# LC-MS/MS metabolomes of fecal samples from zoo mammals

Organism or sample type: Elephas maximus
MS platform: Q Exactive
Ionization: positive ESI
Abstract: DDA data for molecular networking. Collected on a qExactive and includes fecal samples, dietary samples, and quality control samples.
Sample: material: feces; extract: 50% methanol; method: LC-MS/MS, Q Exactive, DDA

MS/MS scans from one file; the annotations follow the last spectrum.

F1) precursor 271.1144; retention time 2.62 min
74.0602 : 4 / 84.0806 : 4 / 115.0365 : 55 "C3H8NaO3+" / 168.0653 : 4 / 179.0678 : 100 "C8H12NaO3+ (C3H8O3 lost)" /
228.9781 : 4 / 229.0178 : 4 / 271.1149 : 79 "precursor"
F2) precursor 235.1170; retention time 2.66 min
97.0647 : 7 "C6H9O+" / 107.0856 : 5 "C8H11+" / 125.0596 : 32 "C7H9O2+" / 131.0015 : 7 / 135.0804 : 5 "C9H11O+" /
143.0702 : 100 "C7H11O3+ (C3H8O3 lost)" / 149.0121 : 18 / 153.0911 : 9 "C9H13O2+ (CH6O4 lost)" / 158.0600 : 18 / 163.0753 : 7 "C10H11O2+ (H8O4 lost)" /
164.9847 : 12 / 179.1060 : 6 / 181.0853 : 5 "C10H13O3+ (3 H2O lost)" / 192.9793 : 8 / 193.9294 : 10 /
193.9972 : 7 / 199.0961 : 6 "C10H15O4+ (2 H2O lost)" / 211.9406 : 10
F3) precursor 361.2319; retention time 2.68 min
84.0807 : 52 "C5H10N+" / 86.0963 : 6 "C5H12N+" / 130.0862 : 90 "C6H12NO2+" / 154.1225 : 4 "C9H16NO+" / 172.1330 : 23 "C9H18NO2+" /
232.1540 : 19 "C11H22NO4+" / 240.1950 : 5 "C14H26NO2+" / 284.1853 : 7 "C15H26NO4+ (C2H7NO2 lost)" / 298.2023 : 3 / 301.2118 : 100 "C15H29N2O4+ (C2H4O2 lost)" /
316.2100 : 7 / 361.2325 : 76 "precursor"
F4) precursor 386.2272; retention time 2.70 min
50.9938 : 1 / 63.0510 : 1 / 84.0807 : 2 "C5H10N+" / 110.0714 : 13 "C5H8N3+" / 112.0869 : 2 "C5H10N3+" /
130.0863 : 1 "C6H12NO2+" / 156.0766 : 14 "C6H10N3O2+" / 159.9115 : 1 / 194.0648 : 1 / 281.9297 : 1 /
325.0195 : 1 / 340.2228 : 27 "C17H30N3O4+ (CH2O2 lost)" / 342.2385 : 4 "C17H32N3O4+ (CO2 lost)" / 386.2282 : 100 "precursor"
F5) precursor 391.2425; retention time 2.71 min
84.0807 : 65 "C5H10N+" / 130.0862 : 100 "C6H12NO2+" / 147.1126 : 5 "C6H15N2O2+" / 149.0233 : 11 "C8H5O3+" / 173.1281 : 3 /
176.0928 : 3 / 182.1539 : 4 / 184.1331 : 29 "C10H18NO2+" / 200.1645 : 4 / 226.1433 : 7 "C12H20NO3+" /
244.1545 : 4 / 262.1648 : 17 "C12H24NO5+" / 268.1908 : 5 "C15H26NO3+" / 284.2216 : 6 "C16H30NO3+" / 310.2014 : 3 /
313.2118 : 9 "C16H29N2O4+ (C2H6O3 lost)" / 328.2119 : 4 "C17H30NO5+ (CH5NO2 lost)" / 329.2433 : 7 "C17H33N2O4+ (CH2O3 lost)" / 331.2221 : 38 "C16H31N2O5+ (C2H4O2 lost)" / 355.2226 : 5 "C18H31N2O5+ (2 H2O lost)" /
373.2331 : 8 "C18H33N2O6+ (H2O lost)" / 391.2433 : 68 "precursor"
F6) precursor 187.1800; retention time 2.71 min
57.0702 : 6 "C4H9+" / 72.9372 : 3 / 84.0806 : 5 "C5H10N+" / 85.0649 : 9 "C5H9O+" / 86.0964 : 99 "C5H12N+" /
88.0215 : 6 / 90.9475 : 4 / 103.1228 : 13 "C5H15N2+ (C5H8O lost)" / 113.0594 : 6 / 113.9636 : 16 /
114.0915 : 7 "C6H12NO+ (C4H11N lost)" / 116.9631 : 10 / 123.0804 : 3 / 131.9742 : 8 / 134.9735 : 8 /
146.0600 : 9 / 146.9738 : 7 / 164.9845 : 76 / 169.0858 : 3 / 170.1170 : 4 /
170.1538 : 60 "C10H20NO+ (NH3 lost)" / 187.1803 : 100 "precursor"
F7) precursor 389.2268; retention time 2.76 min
70.0652 : 4 "C4H8N+" / 82.0653 : 6 "C5H8N+" / 84.0808 : 97 "C5H10N+" / 98.0964 : 25 "C6H12N+" / 113.1075 : 4 /
128.0705 : 100 "C6H10NO2+" / 130.0863 : 69 "C6H12NO2+" / 142.0862 : 40 "C7H12NO2+" / 147.1124 : 6 "C6H15N2O2+" / 186.0760 : 10 "C8H12NO4+" /
203.1025 : 70 "C8H15N2O4+" / 343.2217 : 9 "C17H31N2O5+ (CH2O2 lost)" / 389.2281 : 12 "precursor"
F8) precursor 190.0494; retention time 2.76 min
105.9629 : 13 / 131.0015 : 2 / 149.0121 : 6 / 149.0234 : 2 "C8H5O3+ (C2H3N lost)" / 149.9526 : 5 /
162.0549 : 53 "C9H8NO2+ (CO lost)" / 167.9633 : 3 / 190.0497 : 100 "precursor"
F9) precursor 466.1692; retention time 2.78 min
86.0600 : 10 / 87.0440 : 23 "C4H7O2+" / 104.0705 : 100 / 123.0440 : 7 "C7H7O2+" / 131.0491 : 17 "C9H7O+" /
147.0439 : 3 / 149.0597 : 69 "C9H9O2+" / 151.0389 : 4 "C8H7O3+" / 197.0444 : 5 "C9H9O5+"
F10) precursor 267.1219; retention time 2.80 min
55.0182 : 10 "C3H3O+" / 69.0699 : 20 "C5H9+" / 79.0541 : 57 "C6H7+" / 81.0698 : 69 "C6H9+" / 95.0490 : 12 "C6H7O+" /
95.0853 : 10 "C7H11+" / 97.0648 : 58 "C6H9O+" / 99.0440 : 31 "C5H7O2+" / 107.0491 : 52 "C7H7O+" / 109.0648 : 27 "C7H9O+" /
111.0439 : 11 "C6H7O2+" / 113.0597 : 11 "C6H9O2+" / 123.0803 : 13 "C8H11O+" / 125.0596 : 57 "C7H9O2+" / 133.1013 : 10 "C10H13+" /
135.0439 : 100 "C8H7O2+" / 141.0542 : 11 "C7H9O3+" / 147.0804 : 15 "C10H11O+" / 151.0756 : 17 "C9H11O2+" / 153.0547 : 13 "C8H9O3+" /
157.1003 : 10 "C12H13+" / 161.0960 : 18 "C11H13O+" / 169.0858 : 70 "C9H13O3+ (C5H6O2 lost)" / 185.0960 : 20 "C13H13O+ (CH6O4 lost)" / 189.0908 : 18 "C12H13O2+ (C2H6O3 lost)" /
203.1065 : 12 "C13H15O2+ (CH2O2 + H2O lost)" / 207.1012 : 19 "C12H15O3+ (C2H4O2 lost)" / 213.0902 : 10 "C14H13O2+ (3 H2O lost)"
F11) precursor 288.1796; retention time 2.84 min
55.0546 : 2 / 67.0545 : 2 / 70.0656 : 2 / 84.0806 : 7 "C5H10N+" / 100.0756 : 7 "C5H10NO+" /
101.0595 : 15 "C5H9O2+" / 109.1011 : 8 "C8H13+" / 112.0756 : 38 "C6H10NO+" / 116.0706 : 4 "C5H10NO2+" / 122.0597 : 6 "C7H8NO+" /
130.0500 : 2 / 135.0802 : 3 "C9H11O+" / 140.0705 : 57 "C7H10NO2+" / 144.1014 : 13 "C7H14NO2+" / 146.0603 : 9 "C9H8NO+" /
148.0759 : 12 "C9H10NO+" / 149.0117 : 2 / 170.1174 : 16 "C9H16NO2+" / 188.0697 : 2 / 188.1281 : 7 "C9H18NO3+" /
190.1229 : 8 "C12H16NO+ (C2H10O4 lost)" / 206.1538 : 36 "C13H20NO+ (CH6O4 lost)" / 222.9929 : 2 / 234.1483 : 21 "C14H20NO2+ (3 H2O lost)" / 242.1165 : 2 /
252.1589 : 22 "C14H22NO3+ (2 H2O lost)" / 270.1691 : 3 "C14H24NO4+ (H2O lost)" / 288.1801 : 100 "precursor"
F12) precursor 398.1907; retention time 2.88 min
316.1643 : 4 / 334.1752 : 15 "C17H24N3O4+ (CH2O2 + H2O lost)" / 337.1771 : 4 / 352.1861 : 100 "C17H26N3O5+ (CH2O2 lost)" / 354.2013 : 5 "C17H28N3O5+ (CO2 lost)" /
398.1911 : 83 "precursor"
F13) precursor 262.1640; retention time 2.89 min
88.0393 : 7 "C3H6NO2+" / 166.1225 : 5 "C10H16NO+ (C2H8O4 lost)" / 182.1539 : 11 "C11H20NO+ (CH4O4 lost)" / 184.1331 : 100 "C10H18NO2+ (C2H6O3 lost)" / 188.0702 : 4 /
191.1063 : 4 "C12H15O2+ (H9NO3 lost)" / 202.1436 : 8 "C10H20NO3+ (C2H4O2 lost)" / 208.1330 : 7 "C12H18NO2+ (3 H2O lost)" / 226.1435 : 21 "C12H20NO3+ (2 H2O lost)" / 244.1542 : 4 "C12H22NO4+ (H2O lost)" /
262.1647 : 14 "precursor"
F14) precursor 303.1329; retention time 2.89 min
70.0653 : 3 / 100.0505 : 4 / 195.0915 : 36 "C13H11N2+" / 285.1230 : 100 "C16H17N2O3+ (H2O lost)" / 303.1336 : 34 "precursor"
F15) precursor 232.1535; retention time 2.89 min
86.0964 : 9 "C5H12N+" / 105.9630 : 5 / 133.1011 : 3 / 149.9527 : 3 / 151.1118 : 3 /
151.9763 : 5 / 154.1225 : 19 "C9H16NO+ (C2H6O3 lost)" / 172.1331 : 100 "C9H18NO2+ (C2H4O2 lost)" / 196.1331 : 7 "C11H18NO2+ (2 H2O lost)" / 232.1543 : 21 "precursor"
F16) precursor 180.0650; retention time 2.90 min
56.9651 : 67 / 80.0494 : 3 / 97.9913 : 56 / 106.0650 : 14 "C7H8N+ (C2H2O3 lost)" / 108.0443 : 100 "C6H6NO+ (C3H4O2 lost)" /
116.0018 : 18 / 133.0345 : 8 / 134.0599 : 47 "C8H8NO+ (CH2O2 lost)" / 139.9238 : 4 / 152.0705 : 74 "C8H10NO2+ (CO lost)" /
156.0505 : 9 / 157.0522 : 4 / 180.0652 : 18 "precursor"
F17) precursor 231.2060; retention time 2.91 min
69.0700 : 2 "C5H9+" / 70.0652 : 3 "C4H8N+" / 83.0855 : 5 "C6H11+" / 86.0964 : 60 "C5H12N+" / 103.1229 : 11 "C5H15N2+" /
105.9631 : 3 / 111.0805 : 4 "C7H11O+" / 112.0756 : 6 "C6H10NO+" / 128.1070 : 8 "C7H14NO+" / 129.1021 : 9 "C6H13N2O+" /
140.1069 : 4 / 145.1335 : 5 "C7H17N2O+ (C5H10O lost)" / 149.0121 : 8 / 149.9530 : 4 / 167.9637 : 4 /
196.1695 : 44 "C12H22NO+ (H2O + NH3 lost)" / 213.1960 : 44 "C12H25N2O+ (H2O lost)" / 214.1797 : 17 "C12H24NO2+ (NH3 lost)" / 231.2065 : 100 "precursor"
F18) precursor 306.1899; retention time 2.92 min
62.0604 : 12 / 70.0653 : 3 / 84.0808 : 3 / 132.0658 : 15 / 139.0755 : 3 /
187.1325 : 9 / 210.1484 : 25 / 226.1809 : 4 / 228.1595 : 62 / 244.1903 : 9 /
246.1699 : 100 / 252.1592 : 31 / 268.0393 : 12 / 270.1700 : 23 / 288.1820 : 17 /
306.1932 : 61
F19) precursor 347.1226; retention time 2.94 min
162.0550 : 6 "C9H8NO2+" / 211.0865 : 8 "C13H11N2O+" / 239.0812 : 22 "C14H11N2O2+" / 241.0597 : 3 / 265.0975 : 4 "C16H13N2O2+ (CH6O4 lost)" /
275.0813 : 5 "C17H11N2O2+ (H8O4 lost)" / 283.1073 : 7 "C16H15N2O3+ (CH2O2 + H2O lost)" / 293.0915 : 27 "C17H13N2O3+ (3 H2O lost)" / 301.1178 : 34 "C16H17N2O4+ (CH2O2 lost)" / 311.1021 : 55 "C17H15N2O4+ (2 H2O lost)" /
329.1127 : 100 "C17H17N2O5+ (H2O lost)" / 347.1237 : 32 "precursor"
F20) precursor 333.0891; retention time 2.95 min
70.0652 : 65 "C4H8N+" / 74.0059 : 7 "C2H4NS+" / 84.0808 : 7 "C5H10N+" / 91.0544 : 9 "C7H7+" / 114.0008 : 100 "C4H4NOS+" /
116.0704 : 20 "C5H10NO2+" / 118.0650 : 18 "C8H8N+" / 119.0495 : 10 "C8H7O+" / 121.0107 : 42 "C7H5S+" / 137.0710 : 18 "C7H9N2O+" /
147.0269 : 8 "C9H7S+" / 160.0433 : 16 "C6H10NO2S+" / 162.0370 : 30 "C9H8NS+" / 164.0528 : 80 "C9H10NS+" / 165.0657 : 31 "C8H9N2O2+" /
174.0546 : 43 "C10H8NO2+" / 190.0318 : 32 "C10H8NOS+" / 192.0479 : 95 "C10H10NOS+" / 193.0607 : 9 "C9H9N2O3+" / 197.0380 : 20 "C8H9N2O2S+" /
215.0491 : 22 "C8H11N2O3S+" / 218.0271 : 94 "C11H8NO2S+" / 236.0371 : 41 "C11H10NO3S+ (C5H7NO lost)" / 259.0893 : 30 "C14H15N2OS+ (C2H2O3 lost)" / 266.1750 : 18 /
287.0844 : 19 "C15H15N2O2S+ (CH2O2 lost)" / 305.0949 : 8 "C15H17N2O3S+ (CO lost)" / 333.0902 : 25 "precursor"

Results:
F1 (271.1144): Likely formula C11H20O6 ([M+Na]+, ion C11H20NaO6+).
F2 (235.1170): Likely formula C10H18O6 ([M+H]+, ion C10H19O6+).
F3 (361.2319): Likely formula C17H32N2O6 ([M+H]+, ion C17H33N2O6+). Likely class: Carboxylic acids and derivatives.
F4 (386.2272): Tentative composition C18H32N3O6+. Likely class: Carboxylic acids and derivatives.
F5 (391.2425): Likely formula C18H34N2O7 ([M+H]+, ion C18H35N2O7+). Likely class: Carboxylic acids and derivatives.
F6 (187.1800): Likely formula C10H22N2O ([M+H]+, ion C10H23N2O+). Likely class: Carboximidic acids and derivatives.
F7 (389.2268): Likely formula C18H32N2O7 ([M+H]+, ion C18H33N2O7+). Likely class: Carboxylic acids and derivatives.
F8 (190.0494): Likely formula C10H7NO3 ([M+H]+, ion C10H8NO3+).
Chance of each structure for C10H7NO3 [M+H]+: 30% Kynurenic acid, O=C(O)c1cc(=O)c2ccccc2[nH]1 | 7% 8-hydroxy-2-quinolinecarboxylic acid, O=C(O)c1ccc2cccc(O)c2n1 | 63% other
F9 (466.1692): The ion is best explained as C22H28NO10+.
F10 (267.1219): Composition C14H19O5+; not identified further.
F11 (288.1796): Likely formula C14H25NO5 ([M+H]+, ion C14H26NO5+).
F12 (398.1907): Tentative composition C18H28N3O7+.
F13 (262.1640): Composition C12H24NO5+; not identified further.
F14 (303.1329): Composition C16H19N2O4+; not identified further.
Chance of each structure for C16H18N2O4 [M+H]+: 39% Aspergillspin B, OCC(O)C(O)CC(O)c1nccc2c1[nH]c1ccccc12 | 61% other
F15 (232.1535): Composition C11H22NO4+; not identified further.
F16 (180.0650): Composition C9H10NO3+; not identified further.
F17 (231.2060): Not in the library, but it fragments like 3-hydroxydecanoyl cadaverine (CCCCCCCC(O)CC(=O)NCCCCCN) offset by -42.0470 = -C3H6. Likely C12H26N2O2, observed as [M+H]+. Suggests C3H6 fewer (shorter chain). The formula is firmer than the structure.
F18 (306.1899): Unassigned.
F19 (347.1226): Likely formula C17H18N2O6 ([M+H]+, ion C17H19N2O6+). Likely class: Harmala alkaloids.
Chance of each structure for C17H18N2O6 [M+H]+: 13% O=C(O)c1cc2c([nH]c3ccccc32)c(C(O)CC(O)C(O)CO)n1 (in silico) | 4% O=C(O)C(O)CC(O)C(O)C(O)c1nccc2c1[nH]c1ccccc12 (in silico) | 83% other
F20 (333.0891): Likely formula C16H16N2O4S ([M+H]+, ion C16H17N2O4S+).
Chance of each structure for C16H18N2O5S [M+H-H2O]+: 11% CC1(C)SC2C(NC(=O)C(O)c3ccccc3)C(=O)N2C1C(=O)O | 89% other
